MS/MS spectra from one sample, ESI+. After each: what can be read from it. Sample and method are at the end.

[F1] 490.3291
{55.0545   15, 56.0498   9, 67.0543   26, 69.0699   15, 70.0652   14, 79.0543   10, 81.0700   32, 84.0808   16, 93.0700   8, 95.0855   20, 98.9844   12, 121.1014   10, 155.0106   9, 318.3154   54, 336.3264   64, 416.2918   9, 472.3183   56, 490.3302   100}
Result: Likely formula C25H48NO6P ([M+H]+, ion C25H49NO6P+). Confidence 0.92. It comes off at 181 s.
Structure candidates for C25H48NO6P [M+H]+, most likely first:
  6% CCCCCC=CCC=CCC=CCCCCCCCNCCOP(=O)(O)OCC(O)CO (in silico)
  94% something else
Assigned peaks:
  490.3302 precursor
  472.3183 C25H47NO5P+
  416.2918 C22H43NO4P+
  336.3264 C22H42NO+
  318.3154 C22H40N+
  155.0106 C3H8O5P+
  121.1014 C9H13+
  98.9844 H4O4P+
  95.0855 C7H11+
  93.0700 C7H9+
  84.0808 C5H10N+
  81.0700 C6H9+
  79.0543 C6H7+
  70.0652 C4H8N+
  69.0699 C5H9+
  67.0543 C5H7+
  56.0498 C3H6N+
  55.0545 C4H7+

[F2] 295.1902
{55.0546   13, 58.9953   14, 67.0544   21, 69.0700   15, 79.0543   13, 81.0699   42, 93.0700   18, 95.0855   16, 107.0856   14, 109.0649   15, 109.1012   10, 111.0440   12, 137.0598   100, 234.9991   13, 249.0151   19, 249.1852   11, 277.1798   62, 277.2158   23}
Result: The ion is C17H27O4+. Confidence 0.99. It comes off at 173 s.
Assigned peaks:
  277.1798 C17H25O3+
  249.1852 C16H25O2+
  137.0598 C8H9O2+
  111.0440 C6H7O2+
  109.1012 C8H13+
  109.0649 C7H9O+
  107.0856 C8H11+
  95.0855 C7H11+
  93.0700 C7H9+
  81.0699 C6H9+
  79.0543 C6H7+
  69.0700 C5H9+
  67.0544 C5H7+
  55.0546 C4H7+

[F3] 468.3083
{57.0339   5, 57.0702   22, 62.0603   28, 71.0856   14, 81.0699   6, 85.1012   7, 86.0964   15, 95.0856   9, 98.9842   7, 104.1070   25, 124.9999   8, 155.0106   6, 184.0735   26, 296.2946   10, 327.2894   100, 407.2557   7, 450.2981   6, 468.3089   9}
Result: The ion is C22H47NO7P+. Class: Glycerophospholipids. Confidence 1.00. It comes off at 180 s.
Assigned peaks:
  468.3089 precursor
  450.2981 C22H45NO6P+
  407.2557 C20H40O6P+
  327.2894 C20H39O3+
  296.2946 C19H38NO+
  184.0735 C5H15NO4P+
  155.0106 C3H8O5P+
  124.9999 C2H6O4P+
  104.1070 C5H14NO+
  98.9842 H4O4P+
  95.0856 C7H11+
  86.0964 C5H12N+
  85.1012 C6H13+
  81.0699 C6H9+
  71.0856 C5H11+
  62.0603 C2H8NO+
  57.0702 C4H9+
  57.0339 C3H5O+

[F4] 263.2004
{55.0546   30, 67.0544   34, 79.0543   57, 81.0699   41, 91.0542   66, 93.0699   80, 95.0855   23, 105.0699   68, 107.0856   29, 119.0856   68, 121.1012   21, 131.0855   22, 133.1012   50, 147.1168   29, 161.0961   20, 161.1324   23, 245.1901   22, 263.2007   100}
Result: The ion is C17H27O2+. Confidence 1.00. It comes off at 183 s.
Assigned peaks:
  263.2007 precursor
  245.1901 C17H25O+
  161.1324 C12H17+
  161.0961 C11H13O+
  147.1168 C11H15+
  133.1012 C10H13+
  131.0855 C10H11+
  121.1012 C9H13+
  119.0856 C9H11+
  107.0856 C8H11+
  105.0699 C8H9+
  95.0855 C7H11+
  93.0699 C7H9+
  91.0542 C7H7+
  81.0699 C6H9+
  79.0543 C6H7+
  67.0544 C5H7+
  55.0546 C4H7+

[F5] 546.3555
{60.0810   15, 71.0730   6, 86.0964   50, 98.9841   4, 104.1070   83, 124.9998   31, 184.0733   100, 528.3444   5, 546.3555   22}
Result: Fragments are those of a lysophosphatidylcholine. Mass fits LPC 20:3, C28H52NO7P, as [M+H]+. It comes off at 176 s.
Assigned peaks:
  546.3555 precursor
  528.3444 C28H51NO6P+
  184.0733 C5H15NO4P+
  124.9998 C2H6O4P+
  104.1070 C5H14NO+
  86.0964 C5H12N+
  60.0810 C3H10N+

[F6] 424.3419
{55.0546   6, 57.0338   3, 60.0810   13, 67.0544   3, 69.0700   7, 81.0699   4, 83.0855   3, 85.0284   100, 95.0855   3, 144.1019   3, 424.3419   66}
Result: The ion is C25H46NO4+. Class: Fatty Acyls. Confidence 1.00. It comes off at 173 s.
Assigned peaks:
  424.3419 precursor
  85.0284 C4H5O2+
  81.0699 C6H9+
  69.0700 C5H9+
  60.0810 C3H10N+
  55.0546 C4H7+

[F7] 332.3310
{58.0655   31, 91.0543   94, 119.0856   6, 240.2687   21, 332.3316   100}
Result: The ion is C23H42N+. Class: Benzene and substituted derivatives. Confidence 1.00. It comes off at 178 s.
Assigned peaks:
  332.3316 precursor
  240.2687 C16H34N+
  119.0856 C9H11+
  91.0543 C7H7+
  58.0655 C3H8N+

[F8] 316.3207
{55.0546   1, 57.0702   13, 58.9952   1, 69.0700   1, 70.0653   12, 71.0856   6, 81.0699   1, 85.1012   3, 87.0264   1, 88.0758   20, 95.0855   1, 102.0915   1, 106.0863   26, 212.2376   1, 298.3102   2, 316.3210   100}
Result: The ion is C19H42NO2+. Confidence 1.00. It comes off at 178 s.
Assigned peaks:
  316.3210 precursor
  298.3102 C19H40NO+
  212.2376 C14H30N+
  85.1012 C6H13+
  71.0856 C5H11+
  69.0700 C5H9+
  57.0702 C4H9+

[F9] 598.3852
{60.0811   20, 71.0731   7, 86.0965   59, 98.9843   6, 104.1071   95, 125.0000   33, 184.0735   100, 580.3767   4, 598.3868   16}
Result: [M+H]+ of LPC 24:5, C32H56NO7P (rule-based lipid annotation). It comes off at 182 s.
Assigned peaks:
  598.3868 precursor
  580.3767 C32H55NO6P+
  184.0735 C5H15NO4P+
  125.0000 C2H6O4P+
  104.1071 C5H14NO+
  98.9843 H4O4P+
  86.0965 C5H12N+
  60.0811 C3H10N+

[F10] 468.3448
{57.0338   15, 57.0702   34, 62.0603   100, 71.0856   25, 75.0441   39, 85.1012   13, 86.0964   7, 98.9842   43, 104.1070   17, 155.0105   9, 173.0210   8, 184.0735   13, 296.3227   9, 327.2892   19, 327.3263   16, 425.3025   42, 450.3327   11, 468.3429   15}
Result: The ion is C23H51NO6P+. Class: Glycerophospholipids. Confidence 1.00. It comes off at 183 s.
Assigned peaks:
  468.3429 precursor
  425.3025 C21H46O6P+
  327.3263 C21H43O2+
  327.2892 C20H39O3+
  184.0735 C5H15NO4P+
  173.0210 C3H10O6P+
  155.0105 C3H8O5P+
  104.1070 C5H14NO+
  98.9842 H4O4P+
  86.0964 C5H12N+
  85.1012 C6H13+
  75.0441 C3H7O2+
  71.0856 C5H11+
  62.0603 C2H8NO+
  57.0702 C4H9+
  57.0338 C3H5O+

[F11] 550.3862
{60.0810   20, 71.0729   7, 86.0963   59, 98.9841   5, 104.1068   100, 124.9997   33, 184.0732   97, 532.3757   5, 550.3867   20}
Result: [M+H]+ of LPC 20:1, C28H56NO7P (rule-based lipid annotation). It comes off at 183 s.
Assigned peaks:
  550.3867 precursor
  532.3757 C28H55NO6P+
  184.0732 C5H15NO4P+
  124.9997 C2H6O4P+
  104.1068 C5H14NO+
  98.9841 H4O4P+
  86.0963 C5H12N+
  60.0810 C3H10N+

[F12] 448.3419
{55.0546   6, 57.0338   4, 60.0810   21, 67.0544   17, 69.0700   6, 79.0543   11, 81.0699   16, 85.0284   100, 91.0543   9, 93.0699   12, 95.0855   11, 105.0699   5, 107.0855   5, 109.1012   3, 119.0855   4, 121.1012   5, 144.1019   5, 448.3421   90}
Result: [M+H]+ of CAR 20:4, C27H45NO4; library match, given at the level the spectrum supports. Double-bond position and branching are not determined. It comes off at 173 s.
Assigned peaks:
  448.3421 precursor
  144.1019 C7H14NO2+
  121.1012 C9H13+
  119.0855 C9H11+
  109.1012 C8H13+
  107.0855 C8H11+
  105.0699 C8H9+
  95.0855 C7H11+
  93.0699 C7H9+
  91.0543 C7H7+
  85.0284 C4H5O2+
  81.0699 C6H9+
  79.0543 C6H7+
  69.0700 C5H9+
  67.0544 C5H7+
  60.0810 C3H10N+
  57.0338 C3H5O+
  55.0546 C4H7+

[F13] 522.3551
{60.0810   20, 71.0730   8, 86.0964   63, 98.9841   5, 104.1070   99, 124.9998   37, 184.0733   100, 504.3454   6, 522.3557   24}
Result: lysophosphatidylcholine; LPC 18:1; C26H52NO7P; [M+H]+. It comes off at 176 s.
Assigned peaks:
  522.3557 precursor
  504.3454 C26H51NO6P+
  184.0733 C5H15NO4P+
  124.9998 C2H6O4P+
  104.1070 C5H14NO+
  98.9841 H4O4P+
  86.0964 C5H12N+
  60.0810 C3H10N+

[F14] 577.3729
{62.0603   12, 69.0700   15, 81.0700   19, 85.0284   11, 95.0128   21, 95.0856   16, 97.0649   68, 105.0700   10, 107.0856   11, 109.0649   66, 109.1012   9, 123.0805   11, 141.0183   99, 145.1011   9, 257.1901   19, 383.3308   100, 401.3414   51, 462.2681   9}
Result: Likely formula C33H52O8 ([M+H]+, ion C33H53O8+). Class: Steroids and steroid derivatives. Confidence 0.94. It comes off at 174 s.
Assigned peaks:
  401.3414 C27H45O2+
  383.3308 C27H43O+
  257.1901 C18H25O+
  145.1011 C11H13+
  141.0183 C6H5O4+
  123.0805 C8H11O+
  109.1012 C8H13+
  109.0649 C7H9O+
  107.0856 C8H11+
  105.0700 C8H9+
  97.0649 C6H9O+
  95.0856 C7H11+
  95.0128 C5H3O2+
  85.0284 C4H5O2+
  81.0700 C6H9+
  69.0700 C5H9+

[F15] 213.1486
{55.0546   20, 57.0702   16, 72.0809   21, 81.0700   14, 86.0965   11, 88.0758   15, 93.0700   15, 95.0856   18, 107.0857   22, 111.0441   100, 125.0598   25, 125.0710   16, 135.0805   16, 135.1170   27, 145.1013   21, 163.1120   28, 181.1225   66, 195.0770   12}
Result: Precursor ion composition C12H21O3+; no structure assigned. It comes off at 174 s.
Assigned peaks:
  181.1225 C11H17O2+
  163.1120 C11H15O+
  145.1013 C11H13+
  135.1170 C10H15+
  135.0805 C9H11O+
  125.0598 C7H9O2+
  111.0441 C6H7O2+
  107.0857 C8H11+
  95.0856 C7H11+
  93.0700 C7H9+
  81.0700 C6H9+
  57.0702 C4H9+
  55.0546 C4H7+

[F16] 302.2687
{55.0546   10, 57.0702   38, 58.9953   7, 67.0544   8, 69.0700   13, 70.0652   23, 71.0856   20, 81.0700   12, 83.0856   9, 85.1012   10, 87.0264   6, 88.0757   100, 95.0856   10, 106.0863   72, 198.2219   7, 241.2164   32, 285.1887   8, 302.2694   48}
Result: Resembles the [M+H]+ spectrum of Lauryl diethanolamide (CCCCCCCCCCCC(=O)N(CCO)CCO, m/z 288.2533); the precursor differs by +CH2. (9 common, 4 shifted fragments) Likely C17H35NO3, observed as [M+H]+. Treat the relationship as a lead only. It comes off at 173 s.
Assigned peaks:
  302.2694 precursor
  241.2164 C15H29O2+
  106.0863 C4H12NO2+
  95.0856 C7H11+
  88.0757 C4H10NO+
  85.1012 C6H13+
  83.0856 C6H11+
  81.0700 C6H9+
  71.0856 C5H11+
  70.0652 C4H8N+
  69.0700 C5H9+
  67.0544 C5H7+
  57.0702 C4H9+
  55.0546 C4H7+

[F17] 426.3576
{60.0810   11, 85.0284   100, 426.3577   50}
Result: The ion is C25H48NO4+. Class: Fatty Acyls. Confidence 1.00. It comes off at 176 s.
Assigned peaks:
  426.3577 precursor
  85.0284 C4H5O2+
  60.0810 C3H10N+

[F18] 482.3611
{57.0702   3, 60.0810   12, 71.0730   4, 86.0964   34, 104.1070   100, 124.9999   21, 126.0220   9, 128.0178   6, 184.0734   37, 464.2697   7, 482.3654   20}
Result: [M+H]+ of LPC O-16:0, C24H52NO6P; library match, given at the level the spectrum supports. It comes off at 177 s.
Assigned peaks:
  482.3654 precursor
  184.0734 C5H15NO4P+
  124.9999 C2H6O4P+
  104.1070 C5H14NO+
  86.0964 C5H12N+
  60.0810 C3H10N+
  57.0702 C4H9+

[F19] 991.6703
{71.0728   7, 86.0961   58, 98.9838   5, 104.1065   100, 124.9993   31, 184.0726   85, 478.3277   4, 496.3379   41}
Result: The ion is C48H101N2O14P2+. Confidence 0.98. It comes off at 175 s.
Assigned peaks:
  478.3277 C24H49NO6P+
  184.0726 C5H15NO4P+
  124.9993 C2H6O4P+
  104.1065 C5H14NO+
  98.9838 H4O4P+
  86.0961 C5H12N+

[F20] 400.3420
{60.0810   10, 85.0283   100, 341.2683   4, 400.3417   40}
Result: The ion is C23H46NO4+. Class: Fatty Acyls. Confidence 1.00. It comes off at 174 s.
Assigned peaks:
  400.3417 precursor
  85.0283 C4H5O2+
  60.0810 C3H10N+

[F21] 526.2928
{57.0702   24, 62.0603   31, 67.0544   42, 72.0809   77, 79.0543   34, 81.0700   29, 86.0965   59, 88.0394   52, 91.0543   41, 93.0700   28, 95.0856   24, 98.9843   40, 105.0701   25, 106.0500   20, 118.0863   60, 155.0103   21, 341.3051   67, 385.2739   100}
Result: The ion is C27H45NO7P+. Class: Glycerophospholipids. Confidence 0.91. It comes off at 173 s.
Assigned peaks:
  385.2739 C25H37O3+
  341.3051 C21H41O3+
  155.0103 C3H8O5P+
  118.0863 C5H12NO2+
  106.0500 C3H8NO3+
  105.0701 C8H9+
  98.9843 H4O4P+
  95.0856 C7H11+
  93.0700 C7H9+
  91.0543 C7H7+
  88.0394 C3H6NO2+
  86.0965 C5H12N+
  81.0700 C6H9+
  79.0543 C6H7+
  72.0809 C4H10N+
  67.0544 C5H7+
  62.0603 C2H8NO+
  57.0702 C4H9+

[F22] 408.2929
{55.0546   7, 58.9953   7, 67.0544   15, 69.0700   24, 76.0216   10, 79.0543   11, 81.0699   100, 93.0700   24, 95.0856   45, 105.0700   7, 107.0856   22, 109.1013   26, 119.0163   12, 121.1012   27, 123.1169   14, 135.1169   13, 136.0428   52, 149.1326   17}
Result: Likely formula C24H41NO2S ([M+H]+, ion C24H42NO2S+). Confidence 0.97. It comes off at 178 s.
Structure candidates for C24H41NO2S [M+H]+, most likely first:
  37% COC(=O)C(N)CSCC=C(C)CCC=C(C)CCC=C(C)CCC=C(C)C
  4% COC(=O)C(CS)NCC=C(C)CCC=C(C)CCC=C(C)CCC=C(C)C
  3% COC(=O)C(N)CSC(C=C(C)CCC=C(C)C)CC=C(C)CCC=C(C)C
  56% something else
Assigned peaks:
  149.1326 C11H17+
  136.0428 C4H10NO2S+
  135.1169 C10H15+
  123.1169 C9H15+
  121.1012 C9H13+
  119.0163 C4H7O2S+
  109.1013 C8H13+
  107.0856 C8H11+
  105.0700 C8H9+
  95.0856 C7H11+
  93.0700 C7H9+
  81.0699 C6H9+
  79.0543 C6H7+
  76.0216 C2H6NS+
  69.0700 C5H9+
  67.0544 C5H7+
  58.9953 C2H3S+
  55.0546 C4H7+

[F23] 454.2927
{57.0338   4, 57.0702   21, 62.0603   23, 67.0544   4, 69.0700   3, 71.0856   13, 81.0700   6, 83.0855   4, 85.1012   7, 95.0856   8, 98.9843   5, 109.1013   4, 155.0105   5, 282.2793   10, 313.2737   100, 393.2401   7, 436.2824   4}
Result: LPE 16:0, C21H44NO7P, [M+H]+; lysophosphatidylethanolamine by its class-specific fragments. It comes off at 174 s.
Assigned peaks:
  436.2824 C21H43NO6P+
  393.2401 C19H38O6P+
  313.2737 C19H37O3+
  282.2793 C18H36NO+
  155.0105 C3H8O5P+
  98.9843 H4O4P+
  95.0856 C7H11+
  85.1012 C6H13+
  83.0855 C6H11+
  81.0700 C6H9+
  71.0856 C5H11+
  67.0544 C5H7+
  62.0603 C2H8NO+
  57.0702 C4H9+
  57.0338 C3H5O+

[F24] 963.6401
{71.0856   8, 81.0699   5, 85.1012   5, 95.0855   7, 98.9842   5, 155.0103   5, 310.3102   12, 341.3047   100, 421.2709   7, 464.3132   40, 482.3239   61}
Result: The ion is C46H97N2O14P2+. Class: Glycerophospholipids. Confidence 0.96. It comes off at 183 s.
Assigned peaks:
  482.3239 C23H49NO7P+
  464.3132 C23H47NO6P+
  341.3047 C21H41O3+
  310.3102 C20H40NO+
  155.0103 C3H8O5P+
  98.9842 H4O4P+
  95.0855 C7H11+
  85.1012 C6H13+
  81.0699 C6H9+
  71.0856 C5H11+

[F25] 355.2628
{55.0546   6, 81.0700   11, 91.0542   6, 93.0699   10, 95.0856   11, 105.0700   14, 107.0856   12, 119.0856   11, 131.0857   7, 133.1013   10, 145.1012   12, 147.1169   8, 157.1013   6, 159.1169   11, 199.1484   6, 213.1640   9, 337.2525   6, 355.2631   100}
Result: The ion is C24H35O2+. Class: Steroids and steroid derivatives. Confidence 1.00. It comes off at 179 s.
Assigned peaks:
  355.2631 precursor
  337.2525 C24H33O+
  213.1640 C16H21+
  199.1484 C15H19+
  159.1169 C12H15+
  157.1013 C12H13+
  147.1169 C11H15+
  145.1012 C11H13+
  133.1013 C10H13+
  131.0857 C10H11+
  119.0856 C9H11+
  107.0856 C8H11+
  105.0700 C8H9+
  95.0856 C7H11+
  93.0699 C7H9+
  91.0542 C7H7+
  81.0700 C6H9+
  55.0546 C4H7+

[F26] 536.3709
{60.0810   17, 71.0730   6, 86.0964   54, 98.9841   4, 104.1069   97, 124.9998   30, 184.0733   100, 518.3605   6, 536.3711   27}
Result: Lipid: LPC 19:1 (C27H54NO7P, [M+H]+). The chain is known only by its carbons and double bonds. It comes off at 180 s.
Assigned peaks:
  536.3711 precursor
  518.3605 C27H53NO6P+
  184.0733 C5H15NO4P+
  124.9998 C2H6O4P+
  104.1069 C5H14NO+
  86.0964 C5H12N+
  60.0810 C3H10N+

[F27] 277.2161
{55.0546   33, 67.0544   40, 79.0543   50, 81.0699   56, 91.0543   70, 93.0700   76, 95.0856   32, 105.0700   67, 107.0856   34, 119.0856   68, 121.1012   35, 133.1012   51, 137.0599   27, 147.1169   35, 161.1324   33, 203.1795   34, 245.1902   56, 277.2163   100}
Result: The ion is C18H29O2+. Confidence 1.00. It comes off at 183 s.
Assigned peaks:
  277.2163 precursor
  245.1902 C17H25O+
  203.1795 C15H23+
  161.1324 C12H17+
  147.1169 C11H15+
  137.0599 C8H9O2+
  133.1012 C10H13+
  121.1012 C9H13+
  119.0856 C9H11+
  107.0856 C8H11+
  105.0700 C8H9+
  95.0856 C7H11+
  93.0700 C7H9+
  91.0543 C7H7+
  81.0699 C6H9+
  79.0543 C6H7+
  67.0544 C5H7+
  55.0546 C4H7+

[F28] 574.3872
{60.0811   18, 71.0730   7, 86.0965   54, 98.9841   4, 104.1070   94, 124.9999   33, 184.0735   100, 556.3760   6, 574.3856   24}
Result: LPC 22:3, C30H56NO7P, [M+H]+; lysophosphatidylcholine by its class-specific fragments. It comes off at 183 s.
Assigned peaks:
  574.3856 precursor
  556.3760 C30H55NO6P+
  184.0735 C5H15NO4P+
  124.9999 C2H6O4P+
  104.1070 C5H14NO+
  86.0965 C5H12N+
  60.0811 C3H10N+

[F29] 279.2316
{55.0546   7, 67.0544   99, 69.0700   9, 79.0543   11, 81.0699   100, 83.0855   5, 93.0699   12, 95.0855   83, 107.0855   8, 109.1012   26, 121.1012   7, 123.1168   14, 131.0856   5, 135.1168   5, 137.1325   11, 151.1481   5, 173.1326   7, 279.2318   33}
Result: The ion is C18H31O2+. May be an in-source fragment. Confidence 1.00. It comes off at 177 s.
Assigned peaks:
  279.2318 precursor
  151.1481 C11H19+
  137.1325 C10H17+
  135.1168 C10H15+
  131.0856 C10H11+
  123.1168 C9H15+
  121.1012 C9H13+
  109.1012 C8H13+
  107.0855 C8H11+
  95.0855 C7H11+
  93.0699 C7H9+
  83.0855 C6H11+
  81.0699 C6H9+
  79.0543 C6H7+
  69.0700 C5H9+
  67.0544 C5H7+
  55.0546 C4H7+

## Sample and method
Source: Mus musculus
Instrument: Q Exactive
This injection: material: small intestine tissue; distance from anus: 25 cm; setting: jejunum; method: C8 reverse phase, positive mode, Q Exactive ddMS2; health: Chagas disease; treatment: Trypanosoma cruzi infection; time: 89 days post infection
Project: Mice GIMap Small-Intestine Positive
MassIVE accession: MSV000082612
